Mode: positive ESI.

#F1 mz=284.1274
91.054 25 C7H7+ benzyl/tropylium
120.080 100 C8H10N+ phenylalanine immonium
121.084 4
166.086 55 C9H12NO2+ from *NC(Cc1ccccc1)C(=O)O
167.089 3
177.088 21
178.092 3
190.049 3
207.098 3
238.122 7 C16H16NO+ loss of CH2O2
241.018 2
256.042 4
257.080 3
269.013 2
Interpretation: Level 2: C17H17NO3 | [M+H]+ | O=C(Cc1ccccc1)NC(Cc1ccccc1)C(=O)O. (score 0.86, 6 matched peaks). RT 4.6 min.

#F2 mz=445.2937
121.064 4
123.080 6 C8H11O+
145.101 4
201.163 4
203.143 8 C14H19O+
219.174 8 C15H23O+
229.158 4
295.205 4
313.215 24 C21H29O2+
341.210 6 C22H29O3+
367.262 3
391.262 16 C27H35O2+ loss of 3 H2O
409.272 100 C27H37O3+ loss of 2 H2O
410.276 18
427.058 6
427.283 25 C27H39O4+ loss of H2O
428.287 4
445.294 31 precursor
Interpretation: Composition C27H41O5+; not identified further. RT 4.6 min.

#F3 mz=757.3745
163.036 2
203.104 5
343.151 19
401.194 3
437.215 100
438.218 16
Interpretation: Not annotated. RT 4.6 min.

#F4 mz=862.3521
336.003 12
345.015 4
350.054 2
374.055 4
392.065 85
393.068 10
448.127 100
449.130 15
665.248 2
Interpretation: No annotation. RT 4.6 min.

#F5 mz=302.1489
58.065 100 C3H8N+
69.070 2
91.054 3
132.080 24 C9H10N+
146.096 6 C10H12N+
189.102 69 C11H13N2O+
190.105 4
217.096 31 C12H13N2O2+ loss of C4H7NO
302.149 6 precursor
Interpretation: Tentative composition C16H20N3O3+. RT 4.6 min.

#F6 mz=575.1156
243.064 18 C14H11O4+
245.044 27 C13H9O5+
295.059 83 C17H11O5+
315.048 16 C16H11O7+
411.125 14
423.123 18 C27H19O5+
424.089 16
439.117 60 C27H19O6+
451.117 21 C28H19O6+
457.127 92 C27H21O7+
458.130 15
467.111 91 C28H19O7+
469.127 37 C28H21O7+
485.121 100 C28H21O8+ loss of C2H2O4
486.125 17
495.106 14 C29H19O8+ loss of CH4O4
503.132 21 C28H23O9+ loss of C2O3
513.117 19 C29H21O9+ loss of CH2O3
Interpretation: C30H23O12+; most likely C30H22O12 as [M+H]+. No structure assigned. RT 4.6 min.

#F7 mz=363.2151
107.085 5 C8H11+
111.080 4 C7H11O+
113.096 5 C7H13O+
135.080 6 C9H11O+
173.132 3 C13H17+
187.111 5 C13H15O+
191.070 4 C11H11O3+
191.106 8 C12H15O2+
193.122 6 C12H17O2+
205.122 7 C13H17O2+
215.106 4 C14H15O2+
233.117 24 C14H17O3+
247.205 6 C17H27O+
297.184 3 C20H25O2+ loss of CH6O3
315.194 4 C20H27O3+ loss of CH4O2
327.194 10 C21H27O3+ loss of 2 H2O
345.205 11 C21H29O4+ loss of H2O
363.216 100 precursor
Interpretation: Tentative composition C21H31O5+. RT 4.7 min.

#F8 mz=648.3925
58.065 1 C3H8N+
70.065 1 C4H8N+
100.112 5 C6H14N+
184.133 2 C10H18NO2+
197.089 3 C7H14N2NaO3+
212.127 2 C11H18NO3+
251.136 1 C11H20N2NaO3+
264.167 1 C12H23N3NaO2+
319.198 4 C16H28N2NaO3+
324.188 5 C14H27N3NaO4+
365.203 2
378.235 5
430.302 1
474.294 2
534.325 11 C25H45N5NaO6+
535.330 2
562.320 2 C26H45N5NaO7+ loss of C5H10O
648.392 100 precursor
Interpretation: C31H55N5NaO8+; most likely C31H55N5O8 as [M+Na]+. No structure assigned. RT 4.7 min.

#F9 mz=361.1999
95.049 47 C6H7O+
95.085 36 C7H11+
119.085 19 C9H11+
123.044 93 C7H7O2+
141.054 30 C7H9O3+
145.101 27 C11H13+
147.116 29 C11H15+
175.148 24 C13H19+
201.090 21 C13H13O2+
203.143 51 C14H19O+
221.152 24 C14H21O2+
279.173 26 C20H23O+ loss of CH6O4
297.184 47 C20H25O2+ loss of CH2O2 + H2O
307.168 22 C21H23O2+ loss of 3 H2O
315.194 46 C20H27O3+ loss of CH2O2
325.179 69 C21H25O3+ loss of 2 H2O
343.189 100 C21H27O4+ loss of H2O
361.200 43 precursor
Interpretation: Composition C21H29O5+; not identified further. RT 4.7 min.

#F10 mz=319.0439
175.038 8 C10H7O3+
231.028 2
287.018 100
288.021 8
305.028 14 C14H9O8+ loss of CH2
319.043 20 precursor
Interpretation: Composition C15H11O8+; not identified further. RT 4.7 min.

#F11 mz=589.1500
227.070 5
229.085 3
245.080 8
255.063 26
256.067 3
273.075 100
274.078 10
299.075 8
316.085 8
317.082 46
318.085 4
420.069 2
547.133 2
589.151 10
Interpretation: Unassigned. RT 4.7 min.

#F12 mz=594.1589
219.065 5 C12H11O4+
221.044 9 C11H9O5+
243.064 27 C14H11O4+
271.059 13 C15H11O5+
272.067 29 C15H12O5+•
281.080 12 C17H13O4+
285.075 6 C16H13O5+
297.075 6 C17H13O5+
309.075 28 C18H13O5+
339.085 5 C19H15O6+
469.127 7 C28H21O7+
471.144 6
485.121 6 C28H21O8+
497.122 18 C29H21O8+ loss of CH7NO4
515.132 19 C29H23O9+ loss of CH5NO3
541.112 5 C30H21O10+ loss of 2 H2O + NH3
559.122 100 C30H23O11+ loss of H2O + NH3
560.125 14
Interpretation: C30H28NO12+; most likely C30H24O12 as [M+NH4]+. No structure assigned. RT 4.7 min.
Structure candidates for C30H24O12 [M+NH4]+, most likely first: COc1cc(O)c2c(c1)C1=C(c3c(O)c(O)cc(C)c3-c3cc(OC)cc(O)c3C(=O)O)C(=O)C(O)=CC1(C)OC2=O (20%); COc1cc(O)c2c(c1)C1=CC(=O)C3(O)Oc4c(O)cc(C)c(-c5cc(OC)cc(O)c5C(=O)O)c4C3C1(C)OC2=O (in silico) (3%); none of these (77%)

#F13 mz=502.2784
107.085 6 C8H11+
120.044 10 C7H6NO+
133.101 8 C10H13+
146.060 12 C9H8NO+
150.055 10 C8H8NO2+
172.039 14 C10H6NO2+
175.148 12 C13H19+
190.049 33 C10H8NO3+
246.112 9 C14H16NO3+
275.200 9 C18H27O2+
283.205 13 C20H27O+
322.143 10
420.252 10 C27H34NO3+ loss of CH6O4
448.247 11 C28H34NO4+ loss of 3 H2O
466.258 14 C28H36NO5+ loss of 2 H2O
484.268 32 C28H38NO6+ loss of H2O
485.275 7 C28H39NO6+•
502.279 100 precursor
Interpretation: Composition C28H40NO7+; not identified further. RT 4.7 min.

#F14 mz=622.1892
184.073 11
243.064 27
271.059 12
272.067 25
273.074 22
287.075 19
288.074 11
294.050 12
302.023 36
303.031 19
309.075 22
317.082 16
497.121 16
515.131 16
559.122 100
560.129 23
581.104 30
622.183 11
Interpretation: No annotation. RT 4.7 min.

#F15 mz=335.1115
69.033 3
197.059 3
211.075 4 C14H11O2+
213.090 5 C14H13O2+
227.070 4
229.085 15 C14H13O3+
231.101 6 C14H15O3+
239.070 26 C15H11O3+ loss of C2H8O4
240.073 3
243.064 3
257.080 100 C15H13O4+ loss of C2H6O3
258.083 10
270.042 3
275.054 6 C14H11O6+ loss of C3H8O
275.090 5 C15H15O5+ loss of C2H4O2
288.052 3
293.057 3
317.047 7
Interpretation: C17H19O7+; most likely C17H18O7 as [M+H]+. No structure assigned. RT 4.7 min.

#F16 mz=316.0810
102.090 3
229.049 3
257.044 8 C14H9O5+ loss of C2H5NO
257.080 3
273.075 12 C15H13O5+ loss of HNCO
274.070 100 C14H12NO5+ loss of C2H2O
275.052 26
276.058 3
298.071 13 C16H12NO5+ loss of H2O
316.081 98 precursor
Interpretation: Tentative composition C16H14NO6+. RT 4.8 min.

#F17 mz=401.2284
177.052 5 C8H10NaO3+
247.166 70 C14H24NaO2+
248.169 6
401.228 100 precursor
Interpretation: C22H34NaO5+; most likely C22H34O5 as [M+Na]+. No structure assigned. Class: Prenol lipids. RT 4.8 min.
Structure candidates for C22H34O5 [M+Na]+, most likely first: Tricycloalternarene 7b, COC1CCC2=C(CC3C(C(C)CCC(O)C(C)(C)O)=CCC3(C)O2)C1=O (9%); Tricycloalternarene 7a, COC1CCC(=O)C2=C1OC1(C)CC=C(C(C)CCC(O)C(C)(C)O)C1C2 (7%); none of these (84%)

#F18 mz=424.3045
95.049 25 C6H7O+
109.101 21 C8H13+
121.101 23 C9H13+
123.044 34 C7H7O2+
145.101 16 C11H13+
155.070 29 C8H11O3+
187.148 23 C14H19+
189.163 43 C14H21+
249.160 17
277.154 21
282.075 44
293.189 18 C21H25O+
311.200 32 C21H27O2+
328.081 47
343.226 90 C22H31O3+ loss of C2H11NO2
361.236 100 C22H33O4+ loss of C2H9NO
362.240 16
379.248 23 C22H35O5+ loss of C2H7N
Interpretation: C24H42NO5+; most likely C24H38O5 as [M+NH4]+. No structure assigned. Class: Prenol lipids. RT 4.8 min.

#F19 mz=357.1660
58.065 1
177.052 48 C8H10NaO3+
178.055 3
203.104 40 C11H16NaO2+
204.107 3
218.078 1
339.132 2
357.166 100 precursor
Interpretation: C19H26NaO5+; most likely C19H26O5 as [M+Na]+. No structure assigned. RT 4.8 min.

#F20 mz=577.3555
100.112 11 C6H14N+
184.133 3
212.128 6 C11H18NO3+
234.109 4
251.136 11 C11H20N2NaO3+
252.120 18 C11H19NNaO4+
319.198 5
323.054 5
365.203 91
366.206 8
376.219 15 C18H31N3NaO4+
430.302 18 C23H41N3NaO3+
474.292 100 C24H41N3NaO5+
475.295 13
492.303 23 C24H43N3NaO6+ loss of C4H7NO
541.112 4
559.122 7
577.355 41 precursor
Interpretation: C28H50N4NaO7+; most likely C28H50N4O7 as [M+Na]+. No structure assigned. RT 4.8 min.

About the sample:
Species: Alternaria
Mass spectrometer: Q Exactive
Sample: extract: ethyl acetate; method: C18 reverse phase, positive ESI, Q Exactive; material: fungal culture extract; time: 3 weeks
Study: Chemical and Genetic Fungal Diversity
Keywords: LCMS, ALTERNARIA
